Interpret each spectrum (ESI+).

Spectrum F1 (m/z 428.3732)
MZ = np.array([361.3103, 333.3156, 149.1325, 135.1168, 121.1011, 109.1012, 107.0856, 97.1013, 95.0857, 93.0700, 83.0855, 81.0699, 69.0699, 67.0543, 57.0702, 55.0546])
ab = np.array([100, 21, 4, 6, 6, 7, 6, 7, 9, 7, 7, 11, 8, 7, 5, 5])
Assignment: The ion is C25H50NO4+. Estimated probability 1.00. RT = 9.1 min.
Fragment ions: 55.0546 C4H7+; 57.0702 C4H9+; 67.0543 C5H7+; 69.0699 C5H9+; 81.0699 C6H9+; 83.0855 C6H11+; 93.0700 C7H9+; 95.0857 C7H11+; 97.1013 C7H13+; 107.0856 C8H11+; 109.1012 C8H13+; 121.1011 C9H13+; 135.1168 C10H15+; 149.1325 C11H17+; 333.3156 C23H41O+ loss of C2H9NO3; 361.3103 C24H41O2+ loss of CH9NO2

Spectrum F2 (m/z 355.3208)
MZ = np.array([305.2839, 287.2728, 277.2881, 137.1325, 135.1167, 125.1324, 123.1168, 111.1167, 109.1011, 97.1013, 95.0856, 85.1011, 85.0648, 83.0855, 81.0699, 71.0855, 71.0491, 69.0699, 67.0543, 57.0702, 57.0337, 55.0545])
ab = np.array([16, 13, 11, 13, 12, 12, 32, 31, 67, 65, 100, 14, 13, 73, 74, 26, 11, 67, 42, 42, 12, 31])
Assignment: The ion is C22H43O3+. Estimated probability 1.00. RT = 9.2 min.
Fragment ions: 55.0545 C4H7+; 57.0337 C3H5O+; 57.0702 C4H9+; 67.0543 C5H7+; 69.0699 C5H9+; 71.0491 C4H7O+; 71.0855 C5H11+; 81.0699 C6H9+; 83.0855 C6H11+; 85.0648 C5H9O+; 85.1011 C6H13+; 95.0856 C7H11+; 97.1013 C7H13+; 109.1011 C8H13+; 111.1167 C8H15+; 123.1168 C9H15+; 125.1324 C9H17+; 135.1167 C10H15+; 137.1325 C10H17+; 277.2881 C20H37+ loss of C2H6O3; 287.2728 C21H35+ loss of CH8O3; 305.2839 C21H37O+ loss of CH6O2

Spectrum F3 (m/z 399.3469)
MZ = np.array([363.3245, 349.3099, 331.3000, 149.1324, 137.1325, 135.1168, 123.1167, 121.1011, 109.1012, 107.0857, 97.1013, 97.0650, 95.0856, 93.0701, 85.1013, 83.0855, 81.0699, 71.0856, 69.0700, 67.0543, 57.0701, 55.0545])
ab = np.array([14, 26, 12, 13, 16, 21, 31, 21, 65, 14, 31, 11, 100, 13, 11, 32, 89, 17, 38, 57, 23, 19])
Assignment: Ion C24H47O4+, likely [M+H]+ of C24H46O4; structure open. Likely class: Fatty Acyls. Estimated probability 0.96. RT = 9.2 min.
Possible structures for C24H46O4 [M+H]+ (probability): Tetracosanedioic acid, O=C(O)CCCCCCCCCCCCCCCCCCCCCCC(=O)O, p=0.50; none of these, p=0.50
Fragment ions: 55.0545 C4H7+; 57.0701 C4H9+; 67.0543 C5H7+; 69.0700 C5H9+; 71.0856 C5H11+; 81.0699 C6H9+; 83.0855 C6H11+; 85.1013 C6H13+; 93.0701 C7H9+; 95.0856 C7H11+; 97.0650 C6H9O+; 97.1013 C7H13+; 107.0857 C8H11+; 109.1012 C8H13+; 121.1011 C9H13+; 123.1167 C9H15+; 135.1168 C10H15+; 137.1325 C10H17+; 149.1324 C11H17+; 331.3000 C23H39O+ loss of CH8O3; 349.3099 C23H41O2+ loss of CH6O2; 363.3245 C24H43O2+ loss of 2 H2O

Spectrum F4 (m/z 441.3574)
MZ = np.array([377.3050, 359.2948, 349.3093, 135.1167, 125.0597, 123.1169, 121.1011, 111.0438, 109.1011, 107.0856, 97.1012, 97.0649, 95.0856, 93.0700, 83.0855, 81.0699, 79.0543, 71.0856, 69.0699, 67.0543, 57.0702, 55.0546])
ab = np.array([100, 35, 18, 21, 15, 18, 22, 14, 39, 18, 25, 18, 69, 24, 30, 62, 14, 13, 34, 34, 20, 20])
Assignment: Ion C26H49O5+, likely [M+H]+ of C26H48O5; structure open. Estimated probability 0.94. RT = 9.2 min.
Fragment ions: 55.0546 C4H7+; 57.0702 C4H9+; 67.0543 C5H7+; 69.0699 C5H9+; 71.0856 C5H11+; 79.0543 C6H7+; 81.0699 C6H9+; 83.0855 C6H11+; 93.0700 C7H9+; 95.0856 C7H11+; 97.0649 C6H9O+; 97.1012 C7H13+; 107.0856 C8H11+; 109.1011 C8H13+; 111.0438 C6H7O2+; 121.1011 C9H13+; 123.1169 C9H15+; 125.0597 C7H9O2+; 135.1167 C10H15+; 349.3093 C23H41O2+ loss of C3H8O3; 359.2948 C24H39O2+ loss of C2H10O3; 377.3050 C24H41O3+ loss of C2H8O2

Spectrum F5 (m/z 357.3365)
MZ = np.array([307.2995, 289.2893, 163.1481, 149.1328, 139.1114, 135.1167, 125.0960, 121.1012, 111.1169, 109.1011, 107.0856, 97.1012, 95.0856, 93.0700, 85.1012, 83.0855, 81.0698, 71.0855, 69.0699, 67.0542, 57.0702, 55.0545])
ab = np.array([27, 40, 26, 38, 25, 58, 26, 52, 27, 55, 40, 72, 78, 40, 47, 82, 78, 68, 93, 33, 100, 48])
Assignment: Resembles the [M+H]+ spectrum of Methyl 12-hydroxyoctadecanoate (CCCCCCC(O)CCCCCCCCCCC(=O)OC, m/z 315.2894); the precursor differs by +C3H6. Likely C22H44O3, observed as [M+H]+. Probably C3H6 more (longer chain); the site is not known. RT = 9.3 min.
Fragment ions: 55.0545 C4H7+; 57.0702 C4H9+; 67.0542 C5H7+; 69.0699 C5H9+; 71.0855 C5H11+; 81.0698 C6H9+; 83.0855 C6H11+; 85.1012 C6H13+; 93.0700 C7H9+; 95.0856 C7H11+; 97.1012 C7H13+; 107.0856 C8H11+; 109.1011 C8H13+; 111.1169 C8H15+; 121.1012 C9H13+; 125.0960 C8H13O+; 135.1167 C10H15+; 139.1114 C9H15O+; 149.1328 C11H17+; 163.1481 C12H19+; 289.2893 C21H37+ loss of CH8O3; 307.2995 C21H39O+ loss of CH6O2

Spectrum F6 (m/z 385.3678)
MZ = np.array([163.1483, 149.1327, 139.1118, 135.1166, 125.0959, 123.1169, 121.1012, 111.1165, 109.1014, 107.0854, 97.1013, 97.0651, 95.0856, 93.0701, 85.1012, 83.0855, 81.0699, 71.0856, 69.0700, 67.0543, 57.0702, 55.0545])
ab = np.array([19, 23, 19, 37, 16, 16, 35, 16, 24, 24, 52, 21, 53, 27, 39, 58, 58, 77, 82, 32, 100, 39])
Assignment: Ion C24H49O3+, likely [M+H]+ of C24H48O3; structure open. Likely class: Fatty Acyls. Estimated probability 0.99. RT = 9.3 min.
Fragment ions: 55.0545 C4H7+; 57.0702 C4H9+; 67.0543 C5H7+; 69.0700 C5H9+; 71.0856 C5H11+; 81.0699 C6H9+; 83.0855 C6H11+; 85.1012 C6H13+; 93.0701 C7H9+; 95.0856 C7H11+; 97.0651 C6H9O+; 97.1013 C7H13+; 107.0854 C8H11+; 109.1014 C8H13+; 111.1165 C8H15+; 121.1012 C9H13+; 123.1169 C9H15+; 125.0959 C8H13O+; 135.1166 C10H15+; 139.1118 C9H15O+; 149.1327 C11H17+; 163.1483 C12H19+

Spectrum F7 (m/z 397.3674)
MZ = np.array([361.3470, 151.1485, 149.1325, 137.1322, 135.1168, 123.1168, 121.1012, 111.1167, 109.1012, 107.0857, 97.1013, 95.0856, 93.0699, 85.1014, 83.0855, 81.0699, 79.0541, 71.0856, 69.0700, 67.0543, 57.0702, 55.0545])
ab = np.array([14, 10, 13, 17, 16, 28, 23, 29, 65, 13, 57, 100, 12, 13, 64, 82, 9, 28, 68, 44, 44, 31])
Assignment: The ion is C25H49O3+. Estimated probability 1.00. RT = 9.3 min.
Fragment ions: 55.0545 C4H7+; 57.0702 C4H9+; 67.0543 C5H7+; 69.0700 C5H9+; 71.0856 C5H11+; 79.0541 C6H7+; 81.0699 C6H9+; 83.0855 C6H11+; 85.1014 C6H13+; 93.0699 C7H9+; 95.0856 C7H11+; 97.1013 C7H13+; 107.0857 C8H11+; 109.1012 C8H13+; 111.1167 C8H15+; 121.1012 C9H13+; 123.1168 C9H15+; 135.1168 C10H15+; 137.1322 C10H17+; 149.1325 C11H17+; 151.1485 C11H19+; 361.3470 C25H45O+ loss of 2 H2O

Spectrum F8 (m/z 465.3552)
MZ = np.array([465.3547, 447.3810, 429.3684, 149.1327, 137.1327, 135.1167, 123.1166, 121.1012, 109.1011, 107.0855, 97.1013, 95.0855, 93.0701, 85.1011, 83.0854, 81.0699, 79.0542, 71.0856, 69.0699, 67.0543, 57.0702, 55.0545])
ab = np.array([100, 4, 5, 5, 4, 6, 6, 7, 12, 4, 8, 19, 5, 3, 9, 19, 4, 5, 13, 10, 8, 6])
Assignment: The ion is C26H50NaO5+. Another ion of the same compound would help confirm this. Estimated probability 0.94. RT = 9.4 min.
Fragment ions: 55.0545 C4H7+; 57.0702 C4H9+; 67.0543 C5H7+; 69.0699 C5H9+; 71.0856 C5H11+; 79.0542 C6H7+; 81.0699 C6H9+; 83.0854 C6H11+; 85.1011 C6H13+; 93.0701 C7H9+; 95.0855 C7H11+; 97.1013 C7H13+; 107.0855 C8H11+; 109.1011 C8H13+; 121.1012 C9H13+; 123.1166 C9H15+; 135.1167 C10H15+; 137.1327 C10H17+; 149.1327 C11H17+; 465.3547 precursor

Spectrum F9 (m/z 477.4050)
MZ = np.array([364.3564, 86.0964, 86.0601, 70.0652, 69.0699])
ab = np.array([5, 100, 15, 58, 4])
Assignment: The ion is C29H53N2O3+. Likely class: Carboxylic acids and derivatives. Estimated probability 0.99. RT = 9.5 min.
Fragment ions: 69.0699 C5H9+; 70.0652 C4H8N+; 86.0601 C4H8NO+; 86.0964 C5H12N+; 364.3564 C24H46NO+

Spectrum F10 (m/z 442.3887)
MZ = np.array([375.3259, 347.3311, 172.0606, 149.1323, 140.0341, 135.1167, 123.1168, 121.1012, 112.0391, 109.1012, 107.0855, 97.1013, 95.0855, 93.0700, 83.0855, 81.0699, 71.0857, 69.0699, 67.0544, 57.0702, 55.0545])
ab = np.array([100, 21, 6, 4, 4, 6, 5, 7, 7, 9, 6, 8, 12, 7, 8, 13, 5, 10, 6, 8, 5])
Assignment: The ion is C26H52NO4+. Estimated probability 0.99. RT = 9.5 min.
Fragment ions: 55.0545 C4H7+; 57.0702 C4H9+; 67.0544 C5H7+; 69.0699 C5H9+; 71.0857 C5H11+; 81.0699 C6H9+; 83.0855 C6H11+; 93.0700 C7H9+; 95.0855 C7H11+; 97.1013 C7H13+; 107.0855 C8H11+; 109.1012 C8H13+; 121.1012 C9H13+; 123.1168 C9H15+; 135.1167 C10H15+; 149.1323 C11H17+; 347.3311 C24H43O+ loss of C2H9NO3; 375.3259 C25H43O2+ loss of CH9NO2

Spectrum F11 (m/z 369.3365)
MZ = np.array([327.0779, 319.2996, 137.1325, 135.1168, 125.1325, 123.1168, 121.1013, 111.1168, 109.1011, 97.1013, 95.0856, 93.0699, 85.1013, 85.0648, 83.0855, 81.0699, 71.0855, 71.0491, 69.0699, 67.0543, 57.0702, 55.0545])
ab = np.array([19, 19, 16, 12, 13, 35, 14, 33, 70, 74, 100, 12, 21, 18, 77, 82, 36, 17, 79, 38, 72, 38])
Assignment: The ion is C23H45O3+. Estimated probability 1.00. RT = 9.5 min.
Fragment ions: 55.0545 C4H7+; 57.0702 C4H9+; 67.0543 C5H7+; 69.0699 C5H9+; 71.0491 C4H7O+; 71.0855 C5H11+; 81.0699 C6H9+; 83.0855 C6H11+; 85.0648 C5H9O+; 85.1013 C6H13+; 93.0699 C7H9+; 95.0856 C7H11+; 97.1013 C7H13+; 109.1011 C8H13+; 111.1168 C8H15+; 121.1013 C9H13+; 123.1168 C9H15+; 125.1325 C9H17+; 135.1168 C10H15+; 137.1325 C10H17+; 319.2996 C22H39O+ loss of CH6O2

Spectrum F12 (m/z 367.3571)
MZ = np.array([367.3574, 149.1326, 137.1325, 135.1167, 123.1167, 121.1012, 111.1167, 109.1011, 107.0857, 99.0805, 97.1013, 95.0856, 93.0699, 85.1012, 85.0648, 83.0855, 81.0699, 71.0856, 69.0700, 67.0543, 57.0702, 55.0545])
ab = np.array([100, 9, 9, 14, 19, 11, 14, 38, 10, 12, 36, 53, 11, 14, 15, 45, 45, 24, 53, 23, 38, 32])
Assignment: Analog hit: FA 22:1 | [M+H]+ | delta +28.0313 | +C2H4. That gives C24H46O2 ([M+H]+). Probably C2H4 more (chain two carbons longer, or two methyls); the site is not known. RT = 9.5 min.
Fragment ions: 55.0545 C4H7+; 57.0702 C4H9+; 67.0543 C5H7+; 69.0700 C5H9+; 71.0856 C5H11+; 81.0699 C6H9+; 83.0855 C6H11+; 85.0648 C5H9O+; 85.1012 C6H13+; 93.0699 C7H9+; 95.0856 C7H11+; 97.1013 C7H13+; 99.0805 C6H11O+; 107.0857 C8H11+; 109.1011 C8H13+; 111.1167 C8H15+; 121.1012 C9H13+; 123.1167 C9H15+; 135.1167 C10H15+; 137.1325 C10H17+; 149.1326 C11H17+; 367.3574 precursor

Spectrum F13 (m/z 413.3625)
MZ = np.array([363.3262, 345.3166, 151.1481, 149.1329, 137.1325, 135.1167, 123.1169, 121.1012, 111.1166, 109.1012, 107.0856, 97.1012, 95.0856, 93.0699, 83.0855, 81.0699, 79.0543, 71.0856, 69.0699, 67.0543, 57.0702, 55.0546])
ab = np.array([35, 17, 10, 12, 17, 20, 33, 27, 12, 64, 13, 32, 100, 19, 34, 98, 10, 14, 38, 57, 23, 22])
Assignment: Ion C25H49O4+, likely [M+H]+ of C25H48O4; structure open. Likely class: Fatty Acyls. Estimated probability 0.94. RT = 9.5 min.
Fragment ions: 55.0546 C4H7+; 57.0702 C4H9+; 67.0543 C5H7+; 69.0699 C5H9+; 71.0856 C5H11+; 79.0543 C6H7+; 81.0699 C6H9+; 83.0855 C6H11+; 93.0699 C7H9+; 95.0856 C7H11+; 97.1012 C7H13+; 107.0856 C8H11+; 109.1012 C8H13+; 111.1166 C8H15+; 121.1012 C9H13+; 123.1169 C9H15+; 135.1167 C10H15+; 137.1325 C10H17+; 149.1329 C11H17+; 151.1481 C11H19+; 345.3166 C24H41O+ loss of CH8O3; 363.3262 C24H43O2+ loss of CH6O2

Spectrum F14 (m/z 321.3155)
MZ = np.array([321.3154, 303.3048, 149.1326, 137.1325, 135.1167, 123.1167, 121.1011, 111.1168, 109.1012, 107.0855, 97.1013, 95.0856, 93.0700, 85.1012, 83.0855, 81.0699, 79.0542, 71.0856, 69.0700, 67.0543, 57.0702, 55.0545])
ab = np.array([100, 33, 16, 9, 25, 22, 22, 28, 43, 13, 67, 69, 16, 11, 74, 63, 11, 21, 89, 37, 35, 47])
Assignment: The ion is C22H41O+. Likely class: Fatty Acyls. Estimated probability 1.00. RT = 9.5 min.
Fragment ions: 55.0545 C4H7+; 57.0702 C4H9+; 67.0543 C5H7+; 69.0700 C5H9+; 71.0856 C5H11+; 79.0542 C6H7+; 81.0699 C6H9+; 83.0855 C6H11+; 85.1012 C6H13+; 93.0700 C7H9+; 95.0856 C7H11+; 97.1013 C7H13+; 107.0855 C8H11+; 109.1012 C8H13+; 111.1168 C8H15+; 121.1011 C9H13+; 123.1167 C9H15+; 135.1167 C10H15+; 137.1325 C10H17+; 149.1326 C11H17+; 303.3048 C22H39+ loss of H2O; 321.3154 precursor

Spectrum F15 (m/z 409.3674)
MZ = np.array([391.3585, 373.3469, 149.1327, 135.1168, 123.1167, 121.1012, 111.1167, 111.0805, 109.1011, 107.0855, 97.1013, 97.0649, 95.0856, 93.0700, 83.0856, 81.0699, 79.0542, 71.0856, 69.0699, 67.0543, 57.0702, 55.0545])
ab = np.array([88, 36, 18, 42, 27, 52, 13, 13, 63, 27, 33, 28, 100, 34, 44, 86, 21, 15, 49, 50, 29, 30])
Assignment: Level 3: related to FA 22:1, with +C4H6O (+70.0419 Da). Ion C26H49O3+, neutral C26H48O3. RT = 9.6 min.
Fragment ions: 55.0545 C4H7+; 57.0702 C4H9+; 67.0543 C5H7+; 69.0699 C5H9+; 71.0856 C5H11+; 79.0542 C6H7+; 81.0699 C6H9+; 83.0856 C6H11+; 93.0700 C7H9+; 95.0856 C7H11+; 97.0649 C6H9O+; 97.1013 C7H13+; 107.0855 C8H11+; 109.1011 C8H13+; 111.0805 C7H11O+; 111.1167 C8H15+; 121.1012 C9H13+; 123.1167 C9H15+; 135.1168 C10H15+; 149.1327 C11H17+; 373.3469 C26H45O+ loss of 2 H2O; 391.3585 C26H47O2+ loss of H2O

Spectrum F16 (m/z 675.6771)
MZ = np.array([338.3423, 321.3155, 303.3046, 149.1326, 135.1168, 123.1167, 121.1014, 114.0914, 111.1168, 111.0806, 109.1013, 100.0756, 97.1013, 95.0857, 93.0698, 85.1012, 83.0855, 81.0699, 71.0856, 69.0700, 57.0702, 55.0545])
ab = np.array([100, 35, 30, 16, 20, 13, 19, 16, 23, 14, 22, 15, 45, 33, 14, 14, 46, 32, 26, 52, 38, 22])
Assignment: The ion is C44H87N2O2+. Likely class: Fatty Acyls. Estimated probability 0.99. RT = 9.6 min.
Fragment ions: 55.0545 C4H7+; 57.0702 C4H9+; 69.0700 C5H9+; 71.0856 C5H11+; 81.0699 C6H9+; 83.0855 C6H11+; 85.1012 C6H13+; 93.0698 C7H9+; 95.0857 C7H11+; 97.1013 C7H13+; 100.0756 C5H10NO+; 109.1013 C8H13+; 111.0806 C7H11O+; 111.1168 C8H15+; 114.0914 C6H12NO+; 121.1014 C9H13+; 123.1167 C9H15+; 135.1168 C10H15+; 149.1326 C11H17+; 303.3046 C22H39+; 321.3155 C22H41O+; 338.3423 C22H44NO+

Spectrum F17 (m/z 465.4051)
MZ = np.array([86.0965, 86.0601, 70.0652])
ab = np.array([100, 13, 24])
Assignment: The ion is C28H53N2O3+. Likely class: Carboxylic acids and derivatives. Estimated probability 0.95. RT = 9.6 min.
Fragment ions: 70.0652 C4H8N+; 86.0601 C4H8NO+; 86.0965 C5H12N+

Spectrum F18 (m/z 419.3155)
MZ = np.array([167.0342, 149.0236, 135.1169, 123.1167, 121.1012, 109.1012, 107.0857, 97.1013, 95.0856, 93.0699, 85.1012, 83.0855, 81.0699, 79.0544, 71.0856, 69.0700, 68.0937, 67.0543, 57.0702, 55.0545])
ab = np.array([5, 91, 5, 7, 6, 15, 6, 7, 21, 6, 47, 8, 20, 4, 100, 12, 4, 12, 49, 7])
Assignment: The ion is C26H43O4+. Likely class: Benzene and substituted derivatives. Estimated probability 0.99. RT = 9.7 min.
Fragment ions: 55.0545 C4H7+; 57.0702 C4H9+; 67.0543 C5H7+; 69.0700 C5H9+; 71.0856 C5H11+; 79.0544 C6H7+; 81.0699 C6H9+; 83.0855 C6H11+; 85.1012 C6H13+; 93.0699 C7H9+; 95.0856 C7H11+; 97.1013 C7H13+; 107.0857 C8H11+; 109.1012 C8H13+; 121.1012 C9H13+; 123.1167 C9H15+; 135.1169 C10H15+; 149.0236 C8H5O3+; 167.0342 C8H7O4+

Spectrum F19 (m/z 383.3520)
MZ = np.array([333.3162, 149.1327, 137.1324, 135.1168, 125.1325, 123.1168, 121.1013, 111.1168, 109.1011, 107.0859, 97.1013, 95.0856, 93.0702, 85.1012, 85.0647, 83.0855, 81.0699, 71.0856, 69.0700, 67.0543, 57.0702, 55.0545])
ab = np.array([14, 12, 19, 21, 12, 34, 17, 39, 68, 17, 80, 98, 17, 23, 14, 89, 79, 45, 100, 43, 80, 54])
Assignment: The ion is C24H47O3+. Likely class: Fatty Acyls. Estimated probability 1.00. RT = 9.7 min.
Fragment ions: 55.0545 C4H7+; 57.0702 C4H9+; 67.0543 C5H7+; 69.0700 C5H9+; 71.0856 C5H11+; 81.0699 C6H9+; 83.0855 C6H11+; 85.0647 C5H9O+; 85.1012 C6H13+; 93.0702 C7H9+; 95.0856 C7H11+; 97.1013 C7H13+; 107.0859 C8H11+; 109.1011 C8H13+; 111.1168 C8H15+; 121.1013 C9H13+; 123.1168 C9H15+; 125.1325 C9H17+; 135.1168 C10H15+; 137.1324 C10H17+; 149.1327 C11H17+; 333.3162 C23H41O+ loss of CH6O2

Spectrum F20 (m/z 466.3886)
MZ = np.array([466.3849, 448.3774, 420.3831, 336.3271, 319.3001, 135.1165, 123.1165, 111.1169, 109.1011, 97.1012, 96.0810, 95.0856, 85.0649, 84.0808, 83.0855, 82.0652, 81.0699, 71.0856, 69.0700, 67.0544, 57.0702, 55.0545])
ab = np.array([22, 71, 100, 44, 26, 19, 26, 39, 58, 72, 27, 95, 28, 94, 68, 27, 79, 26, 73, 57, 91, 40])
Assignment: Ion C28H52NO4+, likely [M+H]+ of C28H51NO4; structure open. Estimated probability 0.72. RT = 9.7 min.
Fragment ions: 55.0545 C4H7+; 57.0702 C4H9+; 67.0544 C5H7+; 69.0700 C5H9+; 71.0856 C5H11+; 81.0699 C6H9+; 82.0652 C5H8N+; 83.0855 C6H11+; 84.0808 C5H10N+; 85.0649 C5H9O+; 95.0856 C7H11+; 96.0810 C6H10N+; 97.1012 C7H13+; 109.1011 C8H13+; 111.1169 C8H15+; 123.1165 C9H15+; 135.1165 C10H15+; 319.3001 C22H39O+; 336.3271 C22H42NO+; 420.3831 C27H50NO2+ loss of CH2O2; 448.3774 C28H50NO3+ loss of H2O; 466.3849 precursor

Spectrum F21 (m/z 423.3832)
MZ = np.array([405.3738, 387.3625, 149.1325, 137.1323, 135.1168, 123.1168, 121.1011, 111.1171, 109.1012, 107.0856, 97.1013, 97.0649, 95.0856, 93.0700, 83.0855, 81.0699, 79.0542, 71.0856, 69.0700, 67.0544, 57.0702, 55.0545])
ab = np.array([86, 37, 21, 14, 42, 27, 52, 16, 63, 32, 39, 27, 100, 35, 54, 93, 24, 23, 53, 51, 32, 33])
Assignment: The ion is C27H51O3+. Likely class: Fatty Acyls. Estimated probability 0.98. RT = 9.9 min.
Fragment ions: 55.0545 C4H7+; 57.0702 C4H9+; 67.0544 C5H7+; 69.0700 C5H9+; 71.0856 C5H11+; 79.0542 C6H7+; 81.0699 C6H9+; 83.0855 C6H11+; 93.0700 C7H9+; 95.0856 C7H11+; 97.0649 C6H9O+; 97.1013 C7H13+; 107.0856 C8H11+; 109.1012 C8H13+; 111.1171 C8H15+; 121.1011 C9H13+; 123.1168 C9H15+; 135.1168 C10H15+; 137.1323 C10H17+; 149.1325 C11H17+; 387.3625 C27H47O+ loss of 2 H2O; 405.3738 C27H49O2+ loss of H2O

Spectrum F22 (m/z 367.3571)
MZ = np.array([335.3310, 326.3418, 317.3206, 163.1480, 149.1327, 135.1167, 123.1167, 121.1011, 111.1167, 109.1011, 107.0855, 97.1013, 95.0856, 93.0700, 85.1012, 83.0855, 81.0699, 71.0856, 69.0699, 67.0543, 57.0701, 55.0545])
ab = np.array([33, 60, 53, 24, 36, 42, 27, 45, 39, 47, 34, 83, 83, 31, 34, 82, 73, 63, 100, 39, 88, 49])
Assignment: The ion is C24H47O2+. Estimated probability 1.00. RT = 9.9 min.
Fragment ions: 55.0545 C4H7+; 57.0701 C4H9+; 67.0543 C5H7+; 69.0699 C5H9+; 71.0856 C5H11+; 81.0699 C6H9+; 83.0855 C6H11+; 85.1012 C6H13+; 93.0700 C7H9+; 95.0856 C7H11+; 97.1013 C7H13+; 107.0855 C8H11+; 109.1011 C8H13+; 111.1167 C8H15+; 121.1011 C9H13+; 123.1167 C9H15+; 135.1167 C10H15+; 149.1327 C11H17+; 163.1480 C12H19+; 317.3206 C23H41+ loss of CH6O2; 335.3310 C23H43O+ loss of CH4O

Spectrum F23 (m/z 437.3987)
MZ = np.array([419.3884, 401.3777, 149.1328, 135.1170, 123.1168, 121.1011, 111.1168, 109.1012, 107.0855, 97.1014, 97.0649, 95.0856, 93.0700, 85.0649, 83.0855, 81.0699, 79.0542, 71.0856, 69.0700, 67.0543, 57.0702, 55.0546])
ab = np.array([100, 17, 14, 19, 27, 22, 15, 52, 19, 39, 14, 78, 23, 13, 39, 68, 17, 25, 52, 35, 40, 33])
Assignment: The ion is C28H53O3+. Likely class: Fatty Acyls. Estimated probability 0.97. RT = 9.9 min.
Fragment ions: 55.0546 C4H7+; 57.0702 C4H9+; 67.0543 C5H7+; 69.0700 C5H9+; 71.0856 C5H11+; 79.0542 C6H7+; 81.0699 C6H9+; 83.0855 C6H11+; 85.0649 C5H9O+; 93.0700 C7H9+; 95.0856 C7H11+; 97.0649 C6H9O+; 97.1014 C7H13+; 107.0855 C8H11+; 109.1012 C8H13+; 111.1168 C8H15+; 121.1011 C9H13+; 123.1168 C9H15+; 135.1170 C10H15+; 149.1328 C11H17+; 401.3777 C28H49O+ loss of 2 H2O; 419.3884 C28H51O2+ loss of H2O

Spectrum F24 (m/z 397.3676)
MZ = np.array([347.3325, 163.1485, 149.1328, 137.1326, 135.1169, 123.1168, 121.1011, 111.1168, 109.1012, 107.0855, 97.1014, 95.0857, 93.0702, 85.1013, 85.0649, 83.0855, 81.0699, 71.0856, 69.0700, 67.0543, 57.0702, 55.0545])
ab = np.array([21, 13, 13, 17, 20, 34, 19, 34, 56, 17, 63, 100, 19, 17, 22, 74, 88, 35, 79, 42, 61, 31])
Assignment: The ion is C25H49O3+. Estimated probability 1.00. RT = 9.9 min.
Fragment ions: 55.0545 C4H7+; 57.0702 C4H9+; 67.0543 C5H7+; 69.0700 C5H9+; 71.0856 C5H11+; 81.0699 C6H9+; 83.0855 C6H11+; 85.0649 C5H9O+; 85.1013 C6H13+; 93.0702 C7H9+; 95.0857 C7H11+; 97.1014 C7H13+; 107.0855 C8H11+; 109.1012 C8H13+; 111.1168 C8H15+; 121.1011 C9H13+; 123.1168 C9H15+; 135.1169 C10H15+; 137.1326 C10H17+; 149.1328 C11H17+; 163.1485 C12H19+; 347.3325 C24H43O+ loss of CH6O2

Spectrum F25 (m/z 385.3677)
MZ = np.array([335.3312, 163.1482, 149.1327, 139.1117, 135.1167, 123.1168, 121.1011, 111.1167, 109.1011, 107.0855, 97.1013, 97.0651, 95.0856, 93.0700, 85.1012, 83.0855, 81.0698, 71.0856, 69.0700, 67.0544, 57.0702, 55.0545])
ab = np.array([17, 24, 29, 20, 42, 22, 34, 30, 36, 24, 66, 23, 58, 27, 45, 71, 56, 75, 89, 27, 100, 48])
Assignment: Ion C24H49O3+, likely [M+H]+ of C24H48O3; structure open. Likely class: Fatty Acyls. Estimated probability 0.99. RT = 10.0 min.
Fragment ions: 55.0545 C4H7+; 57.0702 C4H9+; 67.0544 C5H7+; 69.0700 C5H9+; 71.0856 C5H11+; 81.0698 C6H9+; 83.0855 C6H11+; 85.1012 C6H13+; 93.0700 C7H9+; 95.0856 C7H11+; 97.0651 C6H9O+; 97.1013 C7H13+; 107.0855 C8H11+; 109.1011 C8H13+; 111.1167 C8H15+; 121.1011 C9H13+; 123.1168 C9H15+; 135.1167 C10H15+; 139.1117 C9H15O+; 149.1327 C11H17+; 163.1482 C12H19+; 335.3312 C23H43O+ loss of CH6O2

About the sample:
Organism: Labrenzia alba
MS platform: Q Exactive Plus
Preparation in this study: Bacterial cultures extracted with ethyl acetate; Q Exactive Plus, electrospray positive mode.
Extract: ethyl acetate
Material: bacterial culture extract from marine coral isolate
Method: Q Exactive Plus, positive ESI
Study: 18 Bacterial Strains 03092020
Tags: marine, bacteria
MassIVE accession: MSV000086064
